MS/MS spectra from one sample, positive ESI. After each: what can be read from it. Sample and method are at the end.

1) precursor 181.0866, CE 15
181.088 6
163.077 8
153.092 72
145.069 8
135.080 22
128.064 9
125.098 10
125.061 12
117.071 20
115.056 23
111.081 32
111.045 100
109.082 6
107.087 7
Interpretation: Likely formula C10H12O3 ([M+H]+, ion C10H13O3+). tR 3.5 min.
Peak assignments: 181.088: precursor | 153.092: C9H13O2+ (CO lost) | 135.080: C9H11O+ (CH2O2 lost) | 125.061: C7H9O2+ (C3H4O lost) | 117.071: C9H9+ (CH2O2 + H2O lost) | 115.056: C9H7+ (CH6O3 lost) | 111.081: C7H11O+ (C3H2O2 lost) | 111.045: C6H7O2+ (C4H6O lost) | 107.087: C8H11+ (C2H2O3 lost)

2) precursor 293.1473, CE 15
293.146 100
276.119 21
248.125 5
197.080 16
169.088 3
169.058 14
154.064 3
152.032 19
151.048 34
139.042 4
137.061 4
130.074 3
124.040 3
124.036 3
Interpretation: Likely formula C13H22N2O4 ([M+Na]+, ion C13H22N2NaO4+). tR 4.4 min.
Peak assignments: 293.146: precursor | 276.119: C13H19NNaO4+ (NH3 lost) | 248.125: C12H19NNaO3+ (CH3NO lost) | 169.058: C5H10N2NaO3+ | 152.032: C5H7NNaO3+ | 151.048: C5H8N2NaO2+ | 137.061: C8H9O2+ | 124.040: C6H6NO2+ | 124.036: C4H7NNaO2+

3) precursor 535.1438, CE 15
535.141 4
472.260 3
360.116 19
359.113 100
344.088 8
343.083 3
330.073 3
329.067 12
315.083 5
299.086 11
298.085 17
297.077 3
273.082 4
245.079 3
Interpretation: Likely formula C25H26O13 ([M+H]+, ion C25H27O13+). Likely class: Flavonoids. tR 4.8 min.
Peak assignments: 535.141: precursor | 359.113: C19H19O7+ | 329.067: C17H13O7+ | 273.082: C8H17O10+

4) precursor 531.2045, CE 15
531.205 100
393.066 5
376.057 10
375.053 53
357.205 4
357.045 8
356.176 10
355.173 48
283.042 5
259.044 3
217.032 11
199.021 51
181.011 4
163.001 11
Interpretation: Likely formula C22H36O13 ([M+Na]+, ion C22H36NaO13+). tR 6.1 min.
Peak assignments: 531.205: precursor | 375.053: C12H16NaO12+ | 357.205: C20H30NaO4+ | 357.045: C12H14NaO11+ | 355.173: C16H28NaO7+ | 283.042: C10H12NaO8+ | 217.032: C6H10NaO7+ | 199.021: C6H8NaO6+ | 181.011: C6H6NaO5+ | 163.001: C6H4NaO4+

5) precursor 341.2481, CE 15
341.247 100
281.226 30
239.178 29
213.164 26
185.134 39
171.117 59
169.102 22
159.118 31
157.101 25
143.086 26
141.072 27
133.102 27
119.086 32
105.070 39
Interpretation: Composition C23H33O2+; not identified further. tR 7.1 min.
Peak assignments: 341.247: precursor | 281.226: C21H29+ (C2H4O2 lost) | 239.178: C18H23+ | 213.164: C16H21+ | 185.134: C14H17+ | 171.117: C13H15+ | 169.102: C13H13+ | 159.118: C12H15+ | 157.101: C12H13+ | 143.086: C11H11+ | 133.102: C10H13+ | 119.086: C9H11+ | 105.070: C8H9+

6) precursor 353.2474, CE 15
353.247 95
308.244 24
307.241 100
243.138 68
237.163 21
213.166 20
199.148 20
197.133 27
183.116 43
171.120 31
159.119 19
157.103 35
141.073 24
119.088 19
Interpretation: Composition C24H33O2+; not identified further. tR 7.1 min.
Peak assignments: 353.247: precursor | 307.241: C23H31+ (CH2O2 lost) | 243.138: C16H19O2+ | 237.163: C18H21+ | 199.148: C15H19+ | 197.133: C15H17+ | 183.116: C14H15+

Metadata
MS platform: Waters SYNAPT G2-S
